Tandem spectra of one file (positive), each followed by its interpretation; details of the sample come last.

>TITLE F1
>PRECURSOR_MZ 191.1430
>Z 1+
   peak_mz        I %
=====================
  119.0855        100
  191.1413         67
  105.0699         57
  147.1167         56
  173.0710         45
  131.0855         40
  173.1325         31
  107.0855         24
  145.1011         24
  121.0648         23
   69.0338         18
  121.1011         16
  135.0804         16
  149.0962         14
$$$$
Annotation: Not annotated. RT 114 s.

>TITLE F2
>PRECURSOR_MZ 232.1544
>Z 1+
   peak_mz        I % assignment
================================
   85.0285        100  C4H5O2+
   86.0965         53  C5H12N+
  232.1544         37 C11H22NO4+ (precursor)
  173.0810         17 C8H13O4+ (loss of C3H9N)
   60.0812         11  C3H10N+
  187.1441          5
   72.0811          5  C4H10N+
   70.0655          5   C4H8N+
   87.0999          5
   86.0320          4
$$$$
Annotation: Fragments are those of a acylcarnitine. Mass fits CAR 4:0, C11H21NO4, as [M+H]+. RT 48 s.

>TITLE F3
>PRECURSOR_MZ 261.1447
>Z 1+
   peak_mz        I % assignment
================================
   86.0965        100  C5H12N+
  132.1019         97 C6H14NO2+
  197.1284         95 C10H17N2O2+ (loss of CH2O2 + H2O)
   84.0445         73  C4H6NO+
  243.1339         73 C11H19N2O4+ (loss of H2O)
   95.0603         24  C5H7N2+
   70.0655         23   C4H8N+
   81.0337         21   C5H5O+
  102.0550         20 C4H8NO2+
   72.0810         19  C4H10N+
  198.1317         17
  121.0648         16   C8H9O+
  112.0869         15
  129.1021         15 C6H13N2O+
$$$$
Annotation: C11H21N2O5+; most likely C11H20N2O5 as [M+H]+. No structure assigned. Likely class: Carboxylic acids and derivatives. RT 45 s.
Structure candidates for C11H20N2O5 [M+H]+, most likely first: 19% Glu-Leu, CC(C)CC(NC(=O)C(N)CCC(=O)O)C(=O)O; 10% glutamylisoleucine, CCC(C)C(NC(=O)C(N)CCC(=O)O)C(=O)O; 71% something else

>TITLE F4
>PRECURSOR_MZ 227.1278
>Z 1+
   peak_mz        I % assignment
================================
   85.0648        100   C5H9O+
  191.1065         57 C12H15O2+ (loss of 2 H2O)
  149.0961         51 C10H13O+ (loss of C2H6O3)
  209.1171         48 C12H17O3+ (loss of H2O)
  131.0854         47 C10H11+ (loss of C2H8O4)
  167.1066         32 C10H15O2+ (loss of C2H4O2)
  163.1117         23 C11H15O+ (loss of CH2O2 + H2O)
  145.1011         22 C11H13+ (loss of CH6O4)
  227.1278         20 C12H19O4+ (precursor)
  121.1011         14
  119.0855         13   C9H11+
  121.0647         13
   71.0494         13   C4H7O+
  107.0854         13
$$$$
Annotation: Formula C12H18O4, ion [M+H]+. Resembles 12-hydroxyjasmonic acid (C1CC(=O)C(CC=CCCO)C1CC(=O)O) but not peak for peak; possibly an isomer. RT 127 s.

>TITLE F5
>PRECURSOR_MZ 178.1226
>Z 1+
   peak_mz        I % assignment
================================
  178.1225        100 C11H16NO+ (precursor)
  119.0491         45 C8H7O+ (loss of C3H9N)
   58.0656         18   C3H8N+
   91.0542         11 C7H7+ (loss of C4H9NO)
  120.0524          4
  145.0283          4
  149.0124          3
  128.9508          2
  136.0754          2 C8H10NO+ (loss of C3H6)
  140.0360          2
  172.9526          2
   59.0734          2
$$$$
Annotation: Composition C11H16NO+; not identified further. RT 68 s.
Structure candidates for C11H16NO [M]+, most likely first: 34% (3-formylphenyl)methyl-trimethylazanium, C[N+](C)(C)Cc1cccc(C=O)c1; 27% (2-formylphenyl)methyl-trimethylazanium, C[N+](C)(C)Cc1ccccc1C=O; 16% trimethyl(phenacyl)azanium, C[N+](C)(C)CC(=O)c1ccccc1; 4% (4-formylphenyl)methyl-trimethylazanium, C[N+](C)(C)Cc1ccc(C=O)cc1; 19% something else

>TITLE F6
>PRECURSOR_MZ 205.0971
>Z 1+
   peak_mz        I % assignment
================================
  188.0704        100 C11H10NO2+ (loss of NH3)
  146.0600         76 C9H8NO+ (loss of C2H5NO)
  189.0738         14
  144.0808         13 C10H10N+ (loss of CH3NO2)
  159.0917          8 C10H11N2+ (loss of CH2O2)
  147.0634          8
  118.0650          7 C8H8N+ (loss of C3H5NO2)
  132.0807          4 C9H10N+ (loss of C2H3NO2)
  170.0599          4 C11H8NO+ (loss of H2O + NH3)
$$$$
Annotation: Neutral formula C11H12N2O2 ([M+H]+); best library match Tryptophan, SMILES c1cccc2c(CC(N)C(=O)O)c[nH]c12. Could also be O=C(O)CNCc1c[nH]c2ccccc12. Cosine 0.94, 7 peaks. RT 63 s.

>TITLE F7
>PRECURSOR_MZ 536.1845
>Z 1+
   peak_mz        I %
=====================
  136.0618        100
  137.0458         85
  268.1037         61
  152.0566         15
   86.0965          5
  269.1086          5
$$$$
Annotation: Not annotated. RT 25 s.

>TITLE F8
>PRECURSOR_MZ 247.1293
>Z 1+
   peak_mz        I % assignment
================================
   86.0965        100  C5H12N+
  132.1019         66 C6H14NO2+
  201.1233         66 C9H17N2O3+ (loss of CH2O2)
   88.0394         38 C3H6NO2+
  166.0864         19 C9H12NO2+ (loss of CH7NO3)
  141.1022         17 C7H13N2O+
  247.1292         14 C10H19N2O5+ (precursor)
  212.0919         14 C10H14NO4+ (loss of H2O + NH3)
   70.0291         13  C3H4NO+
  187.1076         12 C8H15N2O3+ (loss of C2H4O2)
  155.1180          9 C8H15N2O+ (loss of C2H4O4)
  183.1129          9 C9H15N2O2+ (loss of CH2O2 + H2O)
  116.0706          9 C5H10NO2+
   74.0239          8 C2H4NO2+
$$$$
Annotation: Composition C10H19N2O5+; not identified further. RT 42 s.

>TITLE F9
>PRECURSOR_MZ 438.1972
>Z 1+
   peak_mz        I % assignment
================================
  223.0966        100 C12H15O4+
  192.0780         77 C11H12O3+•
  211.0965         74 C11H15O4+
  241.1069         53 C12H17O5+
  179.0703         35 C10H11O3+
  181.0858         35 C10H13O3+
  196.0730         33 C10H12O4+•
  224.1000         14
   85.0285         12  C4H5O2+
  193.0817         11
  151.0754         10 C9H11O2+
  212.0999          9
  195.1014          8 C11H15O3+
  242.1105          7
$$$$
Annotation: C18H32NO11+; most likely C18H28O11 as [M+NH4]+. No structure assigned. RT 95 s.

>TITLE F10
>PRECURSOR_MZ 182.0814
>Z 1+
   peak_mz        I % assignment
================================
  136.0757        100 C8H10NO+ (loss of CH2O2)
  165.0546         39 C9H9O3+ (loss of NH3)
  123.0440         35 C7H7O2+ (loss of C2H5NO)
  163.0502         27
  119.0491         22 C8H7O+ (loss of CH5NO2)
  113.9637         18
  147.0440         18 C9H7O2+ (loss of H2O + NH3)
  182.0807         17 C9H12NO3+ (precursor)
  135.0552         11
  137.0790          9
  139.0866          9
   91.0542          7 C7H7+ (loss of C2H5NO3)
   70.0654          7
  131.9741          6
$$$$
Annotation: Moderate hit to Tyrosine, NC(Cc1ccc(O)cc1)C(=O)O; C9H11NO3 as [M+H]+. The formula is firmer than the structure. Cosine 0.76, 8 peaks. RT 34 s.

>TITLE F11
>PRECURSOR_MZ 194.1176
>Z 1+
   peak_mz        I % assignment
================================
  194.1173        100 C11H16NO2+ (precursor)
  135.0440         55 C8H7O2+ (loss of C3H9N)
   81.0337         27   C5H5O+
  109.0284         26 C6H5O2+ (loss of C5H11N)
  177.0544         18
   58.0656         15   C3H8N+
   86.0601         11  C4H8NO+
  145.0283         10
   70.0654          9   C4H8N+
   86.0965          8  C5H12N+
   72.0810          6  C4H10N+
  105.0701          5 C8H9+ (loss of C3H7NO2)
   89.0598          5
   71.0494          5   C4H7O+
$$$$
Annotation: Composition C11H16NO2+; not identified further. RT 77 s.
Structure candidates for C11H16NO2 [M]+, most likely first: 30% (4-carboxyphenyl)methyl-trimethylazanium, C[N+](C)(C)Cc1ccc(C(=O)O)cc1; 4% (3-carboxyphenyl)methyl-trimethylazanium, C[N+](C)(C)Cc1cccc(C(=O)O)c1; 66% something else

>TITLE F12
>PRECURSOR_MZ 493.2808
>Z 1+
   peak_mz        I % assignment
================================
  493.2807        100 C28H37N4O4+ (precursor)
   98.0964         38  C6H12N+
  251.0701         37 C16H11O3+
  155.1178         29 C8H15N2O+
  100.0756         28 C5H10NO+
   84.0809         26  C5H10N+
  265.0855         24 C17H13O3+
  214.1913         15 C11H24N3O+
  169.1335         15 C9H17N2O+
  112.1120         14  C7H14N+
   70.0654         13   C4H8N+
  348.1228         11 C21H18NO4+
   86.0965         11  C5H12N+
  129.1385          9 C7H17N2+
$$$$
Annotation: C28H37N4O4+; most likely C28H36N4O4 as [M+H]+. No structure assigned. RT 117 s.
Structure candidates for C28H36N4O4 [M+H]+, most likely first: 28% O=C1C2c3cc(ccc3OC2c2ccc(O)cc2)C2CC(O)=NCCCN1CCCCNCCCN2; 17% O=C1CC2NCCCNCCCCN(CCCN1)C(=O)C=Cc1ccc(O)c(c1)Oc1ccc2cc1; 5% O=C1CC2NCCCCNCCCN(CCCN1)C(=O)C1c3cc2ccc3OC1c1ccc(O)cc1; 4% O=C1CC2NCCCNCCCCN(CCCN1)C(=O)C1c3c(cccc32)OC1c1ccc(O)cc1; 46% something else

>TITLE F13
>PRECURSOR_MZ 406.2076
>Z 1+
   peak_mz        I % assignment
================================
  209.1172        100 C12H17O3+
  131.0855         48  C10H11+
  191.1065         26 C12H15O2+
  149.0961         17 C10H13O+
  210.1207         14
  145.1011         10  C11H13+
  121.0647          9   C8H9O+
  163.1117          8 C11H15O+
  132.0889          6
   86.0965          5
  107.0855          5   C8H11+
   71.0494          4   C4H7O+
$$$$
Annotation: C18H32NO9+; most likely C18H28O9 as [M+NH4]+. No structure assigned. RT 108 s.
Structure candidates for C18H28O9 [M+NH4]+, most likely first: 14% CC=CC(CC1C(=O)CCC1CC(=O)O)OC1OC(CO)C(O)C(O)C1O; 14% beta-Glucopyranosyl-11-hydroxyjasmonic acid, CC(C=CCC1C(=O)CCC1CC(=O)O)OC1OC(CO)C(O)C(O)C1O; 9% O=C(O)CC1CCC(=O)C1CCC=CCOC1OC(CO)C(O)C(O)C1O; 5% O=C(O)CC1CCC(=O)C1CC=CCCOC1C(CO)OC(O)C(O)C1O; 58% something else

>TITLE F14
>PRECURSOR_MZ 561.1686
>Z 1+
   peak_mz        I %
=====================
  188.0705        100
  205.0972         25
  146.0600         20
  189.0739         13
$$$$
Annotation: Unassigned. RT 56 s.

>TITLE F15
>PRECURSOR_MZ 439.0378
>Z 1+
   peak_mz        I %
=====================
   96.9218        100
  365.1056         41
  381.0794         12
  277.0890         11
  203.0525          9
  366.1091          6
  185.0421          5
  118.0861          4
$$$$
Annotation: No annotation. RT 17 s.

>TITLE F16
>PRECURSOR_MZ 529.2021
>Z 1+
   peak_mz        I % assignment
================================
  188.0706        100 C11H10NO2+
  229.0972         90 C13H13N2O2+
  349.1397         44 C17H21N2O6+
  205.0972         29 C11H13N2O2+
  146.0602         21  C9H8NO+
  144.0809         20 C10H10N+
  130.0651         17   C9H8N+
   85.0285         17  C4H5O2+
  332.1110         17 C17H18NO6+
  156.0809         15 C11H10N+
  189.0740         14
  276.1224         13 C15H18NO4+
  230.1005         13
  116.0705          9 C5H10NO2+
$$$$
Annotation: C23H33N2O12+; most likely C23H32N2O12 as [M+H]+. No structure assigned. RT 56 s.

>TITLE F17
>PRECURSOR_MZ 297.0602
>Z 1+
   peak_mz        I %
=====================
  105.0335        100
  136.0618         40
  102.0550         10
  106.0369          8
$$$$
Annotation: No confident match or formula. RT 72 s.

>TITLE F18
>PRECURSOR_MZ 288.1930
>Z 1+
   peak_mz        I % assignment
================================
   72.0811        100  C4H10N+
   86.0965         57  C5H12N+
  121.0648         23   C8H9O+
  189.1234         23 C8H17N2O3+ (loss of C5H9NO)
  132.1019         22 C6H14NO2+
  157.0972         16 C7H13N2O2+
  167.0818         15
  144.0808         13 C10H10N+
  229.0975         12
   70.0655         12   C4H8N+
  127.0390         11  C6H7O3+
  143.1180         11 C7H15N2O+
  129.1022         10 C6H13N2O+
   84.0809          7  C5H10N+
$$$$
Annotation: C13H26N3O4+; most likely C13H25N3O4 as [M+H]+. No structure assigned. RT 112 s.
Structure candidates for C13H25N3O4 [M+H]+, most likely first: 36% Val-Gly-Ile, CCC(C)C(NC(=O)CNC(=O)C(N)C(C)C)C(=O)O; 9% Val-Gly-Leu, CC(C)CC(NC(=O)CNC(=O)C(N)C(C)C)C(=O)O; 55% something else

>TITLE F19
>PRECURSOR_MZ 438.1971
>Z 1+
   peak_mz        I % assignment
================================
  181.0858        100 C10H13O3+
  241.1068         88 C12H17O5+
  223.0965         53 C12H15O4+
  192.0780         44 C11H12O3+•
  242.1102         13
  182.0893         11
   85.0285          9  C4H5O2+
  224.0998          8
  193.0818          6
  225.1121          6 C12H17O4+
  195.1013          5 C11H15O3+
  207.1012          5 C12H15O3+
  169.0860          5 C9H13O3+
  191.0700          4 C11H11O3+
$$$$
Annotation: C18H32NO11+; most likely C18H28O11 as [M+NH4]+. No structure assigned. RT 84 s.

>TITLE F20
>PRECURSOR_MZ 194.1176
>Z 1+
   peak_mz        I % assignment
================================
  194.1175        100 C11H16NO2+ (precursor)
  135.0440         54 C8H7O2+ (loss of C3H9N)
   81.0337         19   C5H5O+
   58.0656         19   C3H8N+
  109.0285         16 C6H5O2+ (loss of C5H11N)
  188.9249          7
  136.0477          5
  170.9734          4
  177.0545          3
  107.0490          3 C7H7O+ (loss of C4H9NO)
  170.9140          3
  171.0379          2
  127.0389          2
$$$$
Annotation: Composition C11H16NO2+; not identified further. RT 3 s.
Structure candidates for C11H16NO2 [M]+, most likely first: 30% (4-carboxyphenyl)methyl-trimethylazanium, C[N+](C)(C)Cc1ccc(C(=O)O)cc1; 4% (3-carboxyphenyl)methyl-trimethylazanium, C[N+](C)(C)Cc1cccc(C(=O)O)c1; 66% something else

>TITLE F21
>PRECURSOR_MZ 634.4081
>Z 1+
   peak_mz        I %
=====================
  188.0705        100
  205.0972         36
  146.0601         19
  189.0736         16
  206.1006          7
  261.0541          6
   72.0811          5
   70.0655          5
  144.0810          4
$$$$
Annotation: No confident match or formula. RT 57 s.

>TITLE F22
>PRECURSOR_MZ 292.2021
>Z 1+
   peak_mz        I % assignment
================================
  204.1021        100 C12H14NO2+ (loss of C4H12N2)
   72.0811         48  C4H10N+
  147.0441         35  C9H7O2+
  292.2018         34 C16H26N3O2+ (precursor)
  275.1751         22 C16H23N2O2+ (loss of NH3)
  205.1054         13
  221.1288         10 C12H17N2O2+ (loss of C4H9N)
  276.1783          4
$$$$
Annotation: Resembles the [M+H]+ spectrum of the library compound (NCCCCNCCCNC(=O)C=Cc1ccccc1, m/z 276.2070); the precursor differs by +O. 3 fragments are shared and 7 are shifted. Formula C16H25N3O2, [M+H]+. Suggests an extra oxygen (hydroxylated or oxidized form). RT 139 s.

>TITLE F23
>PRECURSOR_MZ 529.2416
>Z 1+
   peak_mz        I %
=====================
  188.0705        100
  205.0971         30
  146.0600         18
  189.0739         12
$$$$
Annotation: No annotation. RT 61 s.

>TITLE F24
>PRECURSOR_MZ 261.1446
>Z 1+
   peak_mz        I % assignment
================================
   86.0965        100  C5H12N+
  132.1018         70 C6H14NO2+
   84.0445         37  C4H6NO+
  198.1122         17 C10H16NO3+ (loss of CH5NO2)
  130.0498         15 C5H8NO3+
  261.1450         15 C11H21N2O5+ (precursor)
  244.1177         14 C11H18NO5+ (loss of NH3)
  245.0928         10
   87.0997          5
  167.0815          5
  219.1242          4
  203.0814          4
  133.1052          4
  142.0500          4 C6H8NO3+
$$$$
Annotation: Putatively gamma-Glutamylleucine (C11H20N2O5, [M+H]+): CC(C)CC(NC(=O)CCC(N)C(=O)O)C(=O)O A positional isomer or stereoisomer could give the same spectrum. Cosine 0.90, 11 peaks. RT 68 s.

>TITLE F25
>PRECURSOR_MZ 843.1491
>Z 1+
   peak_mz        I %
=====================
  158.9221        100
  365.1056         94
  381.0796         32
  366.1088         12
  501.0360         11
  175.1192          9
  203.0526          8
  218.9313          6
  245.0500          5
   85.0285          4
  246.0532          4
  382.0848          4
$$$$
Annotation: Not annotated. RT 18 s.

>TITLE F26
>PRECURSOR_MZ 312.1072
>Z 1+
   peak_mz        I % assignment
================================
  136.0757        100 C8H10NO+
  165.0547         60  C9H9O3+
  182.0812         50 C9H12NO3+
   85.0285         30  C4H5O2+
  266.1016         13
  123.0441         12  C7H7O2+
  147.0441         11  C9H7O2+
  137.0791          9
  119.0490          8   C8H7O+
  151.0391          7
  166.0579          7
  115.0754          6
   86.0966          6
  202.0860          5 C12H12NO2+
$$$$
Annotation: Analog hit: Glutamyltyrosine | NC(CCC(O)=NC(Cc1ccc(O)cc1)C(=O)O)C(=O)O | [M+H]+ | delta +0.9840 | +O -HN. 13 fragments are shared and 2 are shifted. Formula C14H17NO7, [M+H]+. Probably NH replaced by O (such as amide to acid); the site is not known. The scaffold is a hypothesis. RT 75 s.

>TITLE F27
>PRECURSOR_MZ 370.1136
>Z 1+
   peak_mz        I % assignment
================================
  162.0550        100 C9H8NO2+
  208.0605         41 C10H10NO4+
  190.0498         32 C10H8NO3+
   85.0285         17  C4H5O2+
  147.0764         16
  144.0808         14 C10H10N+
  130.0498         13 C5H8NO3+
  163.0585         11
  192.0652         11 C10H10NO3+
  127.0391          7  C6H7O3+
  197.1285          6
   86.0966          6  C5H12N+
   84.0445          5  C4H6NO+
  209.0639          5
$$$$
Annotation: C16H20NO9+; most likely C16H19NO9 as [M+H]+. No structure assigned. RT 75 s.
Structure candidates for C16H19NO9 [M+H]+, most likely first: 14% 7-hydroxy-2-oxindole-3-acetic acid beta-glucoside, O=C(O)CC1C(=O)Nc2c(OC3OC(CO)C(O)C(O)C3O)cccc21; 86% something else

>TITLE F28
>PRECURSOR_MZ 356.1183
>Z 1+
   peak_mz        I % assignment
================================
  147.0441        100  C9H7O2+
  224.0779         39 C8H10N5O3+
  178.0724         25 C7H8N5O+
  127.0390          8  C6H7O3+
  119.0491          7   C8H7O+
  105.0183          7  C3H5O4+
   85.0285          6  C4H5O2+
  116.0706          6 C5H10NO2+
  129.1022          5 C6H13N2O+
   70.0655          4   C4H8N+
$$$$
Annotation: C13H18N5O7+; most likely C13H17N5O7 as [M+H]+. No structure assigned. RT 44 s.
Structure candidates for C13H17N5O7 [M+H]+, most likely first: 15% CC(Nc1nc(O)c2ncn(C3OC(CO)C(O)C3O)c2n1)C(=O)O; 85% something else

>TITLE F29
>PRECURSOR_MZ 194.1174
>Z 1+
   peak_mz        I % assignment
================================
  121.0647        100 C8H9O+ (loss of C3H7NO)
  138.0912         17 C8H12NO+ (loss of C3H4O)
  133.1011         17 C10H13+ (loss of CH3NO2)
  149.1073         15
  194.1172         10 C11H16NO2+ (precursor)
  122.0680         10
  177.1022          9
  177.0546          9
  136.1120          7 C9H14N+ (loss of C2H2O2)
  153.1386          5
  135.0439          4 C8H7O2+ (loss of C3H9N)
$$$$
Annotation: C11H16NO2+; most likely C11H15NO2 as [M+H]+. No structure assigned. RT 122 s.
Structure candidates for C11H15NO2 [M+H]+, most likely first: 22% N-[2-(4-hydroxyphenyl)ethyl]propanamide, CCC(=O)NCCc1ccc(O)cc1; 78% something else

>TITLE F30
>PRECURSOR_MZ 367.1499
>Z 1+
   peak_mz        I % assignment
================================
  229.0971        100 C13H13N2O2+
  188.0705         85 C11H10NO2+
  144.0807         43 C10H10N+
  146.0600         40  C9H8NO+
  349.1393         37
  332.1110         36 C17H18NO6+ (loss of H2O + NH3)
  156.0808         33 C11H10N+
  130.0651         25   C9H8N+
  276.1223         22 C15H18NO4+ (loss of C2H5NO3)
  258.1121         22 C15H16NO3+
  331.1286         18
  132.0808         17  C9H10N+
  202.0863         15 C12H12NO2+
  218.0660         14 C8H12NO6+
$$$$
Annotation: Level 3: C17H22N2O7 | [M+H]+ | 1-beta-D-Glucopyranosyl-L-tryptophan or isomer | C1(O)C(O)C(O)C(CO)OC1n1cc(CC(N)C(=O)O)c2ccccc21. RT 59 s.

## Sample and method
Organism or sample type: Mus musculus
Instrument: Q Exactive
Study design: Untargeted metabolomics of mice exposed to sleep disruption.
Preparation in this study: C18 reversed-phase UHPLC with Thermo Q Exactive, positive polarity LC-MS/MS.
Treatment: sleep disruption (group not specified)
Strain: C57BL/6N
Method: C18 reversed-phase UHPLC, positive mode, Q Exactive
Dataset: ONR MouseStudy
Tags: Sleep disruption
MassIVE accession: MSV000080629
